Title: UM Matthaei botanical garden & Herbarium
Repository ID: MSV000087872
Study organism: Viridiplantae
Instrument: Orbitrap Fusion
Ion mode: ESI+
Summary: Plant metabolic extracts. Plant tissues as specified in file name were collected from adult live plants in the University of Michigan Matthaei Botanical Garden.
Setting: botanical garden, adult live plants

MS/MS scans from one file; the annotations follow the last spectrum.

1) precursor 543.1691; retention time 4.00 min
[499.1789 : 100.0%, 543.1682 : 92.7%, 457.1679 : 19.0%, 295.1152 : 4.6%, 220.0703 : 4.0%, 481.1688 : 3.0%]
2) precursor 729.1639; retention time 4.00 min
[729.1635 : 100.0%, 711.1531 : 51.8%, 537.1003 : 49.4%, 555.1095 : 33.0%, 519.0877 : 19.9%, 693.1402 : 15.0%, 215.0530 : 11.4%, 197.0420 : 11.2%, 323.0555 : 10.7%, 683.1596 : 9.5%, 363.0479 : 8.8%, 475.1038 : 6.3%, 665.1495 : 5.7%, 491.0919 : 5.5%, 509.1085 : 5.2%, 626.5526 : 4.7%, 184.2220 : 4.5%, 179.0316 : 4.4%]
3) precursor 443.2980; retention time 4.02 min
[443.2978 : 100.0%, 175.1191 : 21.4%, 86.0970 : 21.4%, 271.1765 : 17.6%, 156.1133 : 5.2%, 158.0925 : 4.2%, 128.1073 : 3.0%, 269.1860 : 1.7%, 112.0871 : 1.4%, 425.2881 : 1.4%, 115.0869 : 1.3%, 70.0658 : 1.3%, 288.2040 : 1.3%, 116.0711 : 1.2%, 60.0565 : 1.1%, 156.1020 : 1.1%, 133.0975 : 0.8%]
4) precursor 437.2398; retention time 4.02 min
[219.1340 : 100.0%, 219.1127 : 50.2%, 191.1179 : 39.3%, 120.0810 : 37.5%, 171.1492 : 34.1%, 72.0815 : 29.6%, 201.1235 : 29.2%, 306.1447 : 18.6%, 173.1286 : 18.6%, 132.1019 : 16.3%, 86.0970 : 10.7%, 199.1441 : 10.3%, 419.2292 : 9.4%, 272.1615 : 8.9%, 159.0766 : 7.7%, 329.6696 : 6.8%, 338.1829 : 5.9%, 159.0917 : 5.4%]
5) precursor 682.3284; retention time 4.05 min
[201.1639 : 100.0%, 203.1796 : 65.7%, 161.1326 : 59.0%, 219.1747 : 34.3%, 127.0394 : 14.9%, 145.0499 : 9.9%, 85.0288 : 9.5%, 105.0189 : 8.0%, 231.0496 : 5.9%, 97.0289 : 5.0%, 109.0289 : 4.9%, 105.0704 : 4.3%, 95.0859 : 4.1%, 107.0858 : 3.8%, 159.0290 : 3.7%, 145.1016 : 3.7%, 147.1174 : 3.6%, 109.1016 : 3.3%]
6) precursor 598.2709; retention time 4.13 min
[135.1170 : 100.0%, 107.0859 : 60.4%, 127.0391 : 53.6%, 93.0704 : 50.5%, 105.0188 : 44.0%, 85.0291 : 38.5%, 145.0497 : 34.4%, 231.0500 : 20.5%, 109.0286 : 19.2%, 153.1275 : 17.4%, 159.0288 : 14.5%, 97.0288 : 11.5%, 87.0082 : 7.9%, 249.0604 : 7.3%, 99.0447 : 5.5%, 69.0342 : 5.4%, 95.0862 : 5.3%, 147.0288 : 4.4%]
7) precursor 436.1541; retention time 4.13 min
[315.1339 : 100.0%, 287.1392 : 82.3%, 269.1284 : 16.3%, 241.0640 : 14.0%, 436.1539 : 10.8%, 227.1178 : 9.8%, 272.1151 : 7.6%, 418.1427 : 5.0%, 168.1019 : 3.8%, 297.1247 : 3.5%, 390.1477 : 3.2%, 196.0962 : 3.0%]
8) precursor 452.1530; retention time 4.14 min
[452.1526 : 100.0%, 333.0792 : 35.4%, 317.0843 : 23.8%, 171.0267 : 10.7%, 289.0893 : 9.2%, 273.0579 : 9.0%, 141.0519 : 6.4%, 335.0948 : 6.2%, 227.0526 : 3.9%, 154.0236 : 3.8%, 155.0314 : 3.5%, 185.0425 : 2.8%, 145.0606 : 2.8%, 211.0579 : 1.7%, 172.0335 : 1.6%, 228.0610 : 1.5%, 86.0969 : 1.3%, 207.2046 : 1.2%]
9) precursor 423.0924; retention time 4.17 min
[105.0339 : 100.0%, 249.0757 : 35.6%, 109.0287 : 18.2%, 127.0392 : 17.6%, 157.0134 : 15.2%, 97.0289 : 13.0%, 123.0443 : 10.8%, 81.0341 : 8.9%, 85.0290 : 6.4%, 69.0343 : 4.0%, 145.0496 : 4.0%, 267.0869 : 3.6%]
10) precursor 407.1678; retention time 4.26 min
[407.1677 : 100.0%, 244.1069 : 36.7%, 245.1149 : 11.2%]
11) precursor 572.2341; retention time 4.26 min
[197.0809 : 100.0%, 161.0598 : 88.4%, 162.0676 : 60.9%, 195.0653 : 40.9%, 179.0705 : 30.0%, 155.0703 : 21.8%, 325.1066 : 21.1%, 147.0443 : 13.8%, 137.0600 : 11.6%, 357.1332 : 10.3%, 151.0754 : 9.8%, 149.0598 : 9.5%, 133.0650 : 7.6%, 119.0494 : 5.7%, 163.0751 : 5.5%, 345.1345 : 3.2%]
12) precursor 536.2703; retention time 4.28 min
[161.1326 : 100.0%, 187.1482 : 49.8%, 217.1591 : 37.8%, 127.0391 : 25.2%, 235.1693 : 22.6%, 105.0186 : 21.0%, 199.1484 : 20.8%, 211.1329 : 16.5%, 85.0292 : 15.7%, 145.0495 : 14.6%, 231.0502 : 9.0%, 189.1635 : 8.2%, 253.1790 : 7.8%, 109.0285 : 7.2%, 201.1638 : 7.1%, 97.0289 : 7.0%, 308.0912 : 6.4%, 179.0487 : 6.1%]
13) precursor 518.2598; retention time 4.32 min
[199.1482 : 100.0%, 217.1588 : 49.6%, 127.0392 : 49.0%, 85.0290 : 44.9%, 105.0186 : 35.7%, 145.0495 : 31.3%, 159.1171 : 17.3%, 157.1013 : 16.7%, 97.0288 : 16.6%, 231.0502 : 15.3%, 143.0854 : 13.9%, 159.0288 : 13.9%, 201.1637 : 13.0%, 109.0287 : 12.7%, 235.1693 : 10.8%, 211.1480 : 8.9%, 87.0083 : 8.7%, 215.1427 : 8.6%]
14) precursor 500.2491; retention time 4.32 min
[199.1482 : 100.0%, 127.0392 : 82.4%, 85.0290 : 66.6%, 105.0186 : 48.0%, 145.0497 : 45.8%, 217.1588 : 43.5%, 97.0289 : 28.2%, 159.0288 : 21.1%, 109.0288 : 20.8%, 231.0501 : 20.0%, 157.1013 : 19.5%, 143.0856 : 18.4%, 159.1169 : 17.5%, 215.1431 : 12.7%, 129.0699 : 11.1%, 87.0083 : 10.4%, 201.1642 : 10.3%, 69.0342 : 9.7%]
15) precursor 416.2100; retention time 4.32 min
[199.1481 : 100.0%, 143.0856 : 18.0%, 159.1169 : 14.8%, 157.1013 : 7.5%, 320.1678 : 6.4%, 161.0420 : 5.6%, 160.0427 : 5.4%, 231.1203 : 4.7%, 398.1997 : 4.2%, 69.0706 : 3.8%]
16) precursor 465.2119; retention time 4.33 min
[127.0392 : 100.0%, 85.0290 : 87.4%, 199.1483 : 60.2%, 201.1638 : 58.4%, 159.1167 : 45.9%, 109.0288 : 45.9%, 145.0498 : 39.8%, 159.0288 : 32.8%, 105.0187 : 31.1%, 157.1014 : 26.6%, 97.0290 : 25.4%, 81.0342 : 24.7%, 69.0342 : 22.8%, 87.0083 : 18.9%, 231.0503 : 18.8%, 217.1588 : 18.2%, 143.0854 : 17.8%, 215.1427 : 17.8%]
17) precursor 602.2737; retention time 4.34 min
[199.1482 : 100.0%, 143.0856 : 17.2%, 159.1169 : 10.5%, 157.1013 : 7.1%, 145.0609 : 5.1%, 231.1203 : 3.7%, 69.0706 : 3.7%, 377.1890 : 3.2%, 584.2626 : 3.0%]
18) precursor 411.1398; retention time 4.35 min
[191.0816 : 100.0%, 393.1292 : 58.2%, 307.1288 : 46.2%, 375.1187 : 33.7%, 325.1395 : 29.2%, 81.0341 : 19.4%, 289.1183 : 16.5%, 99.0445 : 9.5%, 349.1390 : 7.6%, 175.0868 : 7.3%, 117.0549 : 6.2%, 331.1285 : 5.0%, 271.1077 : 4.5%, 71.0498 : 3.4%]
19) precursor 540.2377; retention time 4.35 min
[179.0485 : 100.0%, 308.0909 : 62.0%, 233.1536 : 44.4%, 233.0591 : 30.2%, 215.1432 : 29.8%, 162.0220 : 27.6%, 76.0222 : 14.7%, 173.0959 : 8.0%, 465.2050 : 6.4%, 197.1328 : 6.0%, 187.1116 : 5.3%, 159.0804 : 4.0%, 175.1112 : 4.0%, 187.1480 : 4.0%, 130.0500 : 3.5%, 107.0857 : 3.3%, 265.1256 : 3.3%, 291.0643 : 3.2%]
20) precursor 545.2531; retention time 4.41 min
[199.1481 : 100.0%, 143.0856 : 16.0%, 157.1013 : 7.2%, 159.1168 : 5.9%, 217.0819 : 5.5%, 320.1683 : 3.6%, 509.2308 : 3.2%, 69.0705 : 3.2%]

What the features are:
1 (543.1691): C22H32NaO14+; most likely C22H32O14 as [M+Na]+. No structure assigned.
Peak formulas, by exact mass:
  295.1152 C13H20NaO6+
  457.1679 C19H30NaO11+ (C3H2O3 lost)
  499.1789 C21H32NaO12+ (CO2 lost)
  543.1682 C22H32NaO14+ precursor
2 (729.1639): C32H34NaO18+; most likely C32H34O18 as [M+Na]+. No structure assigned.
Peak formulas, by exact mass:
  179.0316 C7H8NaO4+
  197.0420 C7H10NaO5+
  215.0530 C7H12NaO6+
  323.0555 C18H11O6+
  363.0479 C18H12NaO7+
  475.1038 C26H19O9+
  509.1085 C26H21O11+
  537.1003 C25H22NaO12+ (C7H12O6 lost)
  665.1495 C31H30NaO15+ (CH2O2 + H2O lost)
  683.1596 C31H32NaO16+ (CH2O2 lost)
  711.1531 C32H32NaO17+ (H2O lost)
  729.1635 C32H34NaO18+ precursor
Candidates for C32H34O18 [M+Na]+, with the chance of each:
  O=C(OC1CC(O)(C(=O)O)CC(O)C1O)C1=Cc2cc(O)c(O)cc2C(c2ccc(O)c(O)c2)C1C(=O)OC1CC(O)(C(=O)O)CC(O)C1O (0.30)
  O=C(C=Cc1ccc(O)c2c1C(C(=O)OC1CC(O)(C(=O)O)CC(O)C1O)C(c1ccc(O)c(O)c1)O2)OC1CC(O)(C(=O)O)CC(O)C1O (0.08)
  O=C(C=Cc1cc(O)c2c(c1)C(c1ccc(O)c(O)c1)C(C(=O)OC1CC(O)(C(=O)O)CC(O)C1O)O2)OC1CC(O)(C(=O)O)CC(O)C1O (0.07)
  O=C(C=Cc1cc(O)c2c(c1)C(C(=O)OC1CC(O)(C(=O)O)CC(O)C1O)C(c1ccc(O)c(O)c1)O2)OC1CC(O)(C(=O)O)CC(O)C1O (0.06)
  O=C(C=Cc1cc(O)c(O)c(-c2cc(C=CC(=O)OC3CC(O)(C(=O)O)CC(O)C3O)cc(O)c2O)c1)OC1CC(O)(C(=O)O)CC(O)C1O (0.06)
  not listed (0.43)
3 (443.2980): C20H39N6O5+; most likely C20H38N6O5 as [M+H]+. No structure assigned.
Peak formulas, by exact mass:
  70.0658 C4H8N+
  86.0970 C5H12N+
  112.0871 C5H10N3+
  115.0869 C5H11N2O+
  116.0711 C5H10NO2+
  128.1073 C7H14NO+
  156.1020 C8H14NO2+
  156.1133 C7H14N3O+
  158.0925 C6H12N3O2+
  175.1191 C6H15N4O2+
  269.1860 C14H25N2O3+ (C6H14N4O2 lost)
  271.1765 C12H23N4O3+ (C8H16N2O2 lost)
  288.2040 C12H26N5O3+ (C8H13NO2 lost)
  425.2881 C20H37N6O4+ (H2O lost)
  443.2978 C20H39N6O5+ precursor
Candidates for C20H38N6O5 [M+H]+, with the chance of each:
  Leupeptin acid, CC(=O)NC(CC(C)C)C(=O)NC(CC(C)C)C(=O)NC(CCCN=C(N)N)C(=O)O (0.30)
  not listed (0.70)
4 (437.2398): C21H33N4O6+; most likely C21H32N4O6 as [M+H]+. No structure assigned. Class: Polypeptides.
Peak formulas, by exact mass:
  72.0815 C4H10N+
  86.0970 C5H12N+
  120.0810 C8H10N+
  132.1019 C6H14NO2+
  159.0766 C6H11N2O3+
  159.0917 C10H11N2+
  171.1492 C9H19N2O+
  173.1286 C8H17N2O2+
  191.1179 C11H15N2O+
  199.1441 C10H19N2O2+
  201.1235 C9H17N2O3+
  219.1127 C12H15N2O2+
  219.1340 C9H19N2O4+
  272.1615 C12H22N3O4+ (C9H11NO2 lost)
  306.1447 C15H20N3O4+ (C6H13NO2 lost)
  419.2292 C21H31N4O5+ (H2O lost)
5 (682.3284): C30H52NO16+; most likely C30H48O16 as [M+NH4]+. No structure assigned.
Peak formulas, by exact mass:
  85.0288 C4H5O2+
  95.0859 C7H11+
  97.0289 C5H5O2+
  105.0189 C3H5O4+
  105.0704 C8H9+
  109.0289 C6H5O2+
  127.0394 C6H7O3+
  145.0499 C6H9O4+
  161.1326 C12H17+
  201.1639 C15H21+
  203.1796 C15H23+
  219.1747 C15H23O+
  231.0496 C9H11O7+
6 (598.2709): C25H44NO15+; most likely C25H40O15 as [M+NH4]+. No structure assigned.
Peak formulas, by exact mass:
  69.0342 C4H5O+
  85.0291 C4H5O2+
  87.0082 C3H3O3+
  93.0704 C7H9+
  95.0862 C7H11+
  97.0288 C5H5O2+
  99.0447 C5H7O2+
  105.0188 C3H5O4+
  107.0859 C8H11+
  109.0286 C6H5O2+
  127.0391 C6H7O3+
  135.1170 C10H15+
  145.0497 C6H9O4+
  147.0288 C5H7O5+
  153.1275 C10H17O+
  159.0288 C6H7O5+
  231.0500 C9H11O7+
  249.0604 C9H13O8+
7 (436.1541): Ion formula probably C20H26N3O6S+.
Peak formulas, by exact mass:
  227.1178 C14H15N2O+
  241.0640 C10H13N2O3S+ (C10H13NO3 lost)
  269.1284 C16H17N2O2+ (C4H9NO4S lost)
  287.1392 C16H19N2O3+ (C4H7NO3S lost)
  315.1339 C17H19N2O4+ (C3H7NO2S lost)
  418.1427 C20H24N3O5S+ (H2O lost)
  436.1539 C20H26N3O6S+ precursor
8 (452.1530): C19H27NNaO10+; most likely C19H27NO10 as [M+Na]+. No structure assigned.
Peak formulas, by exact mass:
  141.0519 C5H10NaO3+
  155.0314 C5H8NaO4+
  171.0267 C5H8NaO5+
  185.0425 C6H10NaO5+
  211.0579 C8H12NaO5+
  227.0526 C8H12NaO6+
  273.0579 C9H14NaO8+ (C10H13NO2 lost)
  289.0893 C10H18NaO8+ (C9H9NO2 lost)
  317.0843 C11H18NaO9+ (C8H9NO lost)
  333.0792 C11H18NaO10+ (C8H9N lost)
  335.0948 C11H20NaO10+ (C8H7N lost)
  452.1526 C19H27NNaO10+ precursor
9 (423.0924): C19H19O11+; most likely C19H18O11 as [M+H]+. No structure assigned. Class: Organooxygen compounds.
Peak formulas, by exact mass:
  69.0343 C4H5O+
  81.0341 C5H5O+
  85.0290 C4H5O2+
  97.0289 C5H5O2+
  105.0339 C7H5O+
  109.0287 C6H5O2+
  123.0443 C7H7O2+
  127.0392 C6H7O3+
  157.0134 C6H5O5+
  249.0757 C13H13O5+ (C6H6O6 lost)
Candidates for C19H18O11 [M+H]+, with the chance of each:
  O=C(OCC1OC(Oc2c(C(=O)O)occc2=O)C(O)C(O)C1O)c1ccccc1 (in silico) (0.20)
  not listed (0.80)
10 (407.1678): C19H28NaO8+; most likely C19H28O8 as [M+Na]+. No structure assigned.
Peak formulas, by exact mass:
  244.1069 C13H17NaO3+•
  245.1149 C13H18NaO3+ (C6H10O5 lost)
  407.1677 C19H28NaO8+ precursor
11 (572.2341): C26H38NO13+; most likely C26H34O13 as [M+NH4]+. No structure assigned.
Peak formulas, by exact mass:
  119.0494 C8H7O+
  133.0650 C9H9O+
  137.0600 C8H9O2+
  147.0443 C9H7O2+
  149.0598 C9H9O2+
  151.0754 C9H11O2+
  155.0703 C8H11O3+
  161.0598 C10H9O2+
  162.0676 C10H10O2+•
  163.0751 C10H11O2+
  179.0705 C10H11O3+
  195.0653 C10H11O4+
  197.0809 C10H13O4+
12 (536.2703): C24H42NO12+; most likely C24H38O12 as [M+NH4]+. No structure assigned.
Peak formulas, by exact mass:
  85.0292 C4H5O2+
  97.0289 C5H5O2+
  105.0186 C3H5O4+
  109.0285 C6H5O2+
  127.0391 C6H7O3+
  145.0495 C6H9O4+
  161.1326 C12H17+
  179.0487 C13H7O+
  187.1482 C14H19+
  189.1635 C14H21+
  199.1484 C15H19+
  201.1638 C15H21+
  211.1329 C12H19O3+
  217.1591 C15H21O+
  231.0502 C9H11O7+
  235.1693 C15H23O2+
13 (518.2598): C24H40NO11+; most likely C24H36O11 as [M+NH4]+. No structure assigned. Class: Prenol lipids.
Peak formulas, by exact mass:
  85.0290 C4H5O2+
  87.0083 C3H3O3+
  97.0288 C5H5O2+
  105.0186 C3H5O4+
  109.0287 C6H5O2+
  127.0392 C6H7O3+
  143.0854 C11H11+
  145.0495 C6H9O4+
  157.1013 C12H13+
  159.0288 C6H7O5+
  159.1171 C12H15+
  199.1482 C15H19+
  201.1637 C15H21+
  211.1480 C16H19+
  215.1427 C15H19O+
  217.1588 C15H21O+
  231.0502 C9H11O7+
  235.1693 C15H23O2+
14 (500.2491): C24H38NO10+; most likely C24H34O10 as [M+NH4]+. No structure assigned.
Peak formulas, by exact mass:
  69.0342 C4H5O+
  85.0290 C4H5O2+
  87.0083 C3H3O3+
  97.0289 C5H5O2+
  105.0186 C3H5O4+
  109.0288 C6H5O2+
  127.0392 C6H7O3+
  129.0699 C10H9+
  143.0856 C11H11+
  145.0497 C6H9O4+
  157.1013 C12H13+
  159.0288 C6H7O5+
  159.1169 C12H15+
  199.1482 C15H19+
  201.1642 C15H21+
  215.1431 C15H19O+
  217.1588 C15H21O+
  231.0501 C9H11O7+
15 (416.2100): The ion is best explained as C20H34NO6S+.
Peak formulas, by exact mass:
  143.0856 C11H11+
  157.1013 C12H13+
  159.1169 C12H15+
  160.0427 C6H10NO2S+
  161.0420 C10H9S+
  199.1481 C15H19+
  320.1678 C18H26NO2S+ (C2H8O4 lost)
  398.1997 C20H32NO5S+ (H2O lost)
16 (465.2119): Ion formula C24H33O9+; adduct and structure open. Class: Prenol lipids.
Peak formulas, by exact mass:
  69.0342 C4H5O+
  81.0342 C5H5O+
  85.0290 C4H5O2+
  87.0083 C3H3O3+
  97.0290 C5H5O2+
  105.0187 C3H5O4+
  109.0288 C6H5O2+
  127.0392 C6H7O3+
  143.0854 C11H11+
  145.0498 C6H9O4+
  157.1014 C12H13+
  159.0288 C6H7O5+
  159.1167 C12H15+
  199.1483 C15H19+
  201.1638 C15H21+
  215.1427 C15H19O+
  217.1588 C15H21O+
  231.0503 C9H11O7+
17 (602.2737): C28H37FN7O7+ fits the precursor and fragments; [M+H]+ of C28H36FN7O7. Structure not assigned.
Peak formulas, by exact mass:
  143.0856 C11H11+
  145.0609 C5H9N2O3+
  157.1013 C12H13+
  159.1169 C12H15+
  199.1482 C15H19+
18 (411.1398): C18H23N2O9+; most likely C18H22N2O9 as [M+H]+. No structure assigned.
Peak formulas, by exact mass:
  81.0341 C5H5O+
  99.0445 C5H7O2+
  117.0549 C5H9O3+
  175.0868 C10H11N2O+
  191.0816 C10H11N2O2+
  271.1077 C15H15N2O3+ (C3H8O6 lost)
  289.1183 C15H17N2O4+ (C3H6O5 lost)
  307.1288 C15H19N2O5+ (C3H4O4 lost)
  325.1395 C15H21N2O6+ (C3H2O3 lost)
  331.1285 C17H19N2O5+ (CH4O4 lost)
  349.1390 C17H21N2O6+ (CH2O3 lost)
  375.1187 C18H19N2O7+ (2 H2O lost)
  393.1292 C18H21N2O8+ (H2O lost)
Candidates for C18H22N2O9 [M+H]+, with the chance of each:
  Cc1cc2[nH]c(=O)c(=O)n(CC(O)C(O)C(O)COC(=O)CC(=O)O)c2cc1C (in silico) (0.19)
  not listed (0.81)
19 (540.2377): C25H38N3O8S+; most likely C25H37N3O8S as [M+H]+. No structure assigned.
Peak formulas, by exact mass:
  76.0222 C2H6NS+
  159.0804 C11H11O+
  162.0220 C5H8NO3S+
  173.0959 C12H13O+
  175.1112 C12H15O+
  187.1116 C13H15O+
  197.1328 C15H17+
  215.1432 C15H19O+
  233.1536 C15H21O2+
  308.0909 C10H18N3O6S+
  465.2050 C23H33N2O6S+ (C2H5NO2 lost)
20 (545.2531): Formula only (level 4): C24H30F2N10O3, [M+H]+.
Peak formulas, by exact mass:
  159.1168 C12H15+
  217.0819 C14H11F2+
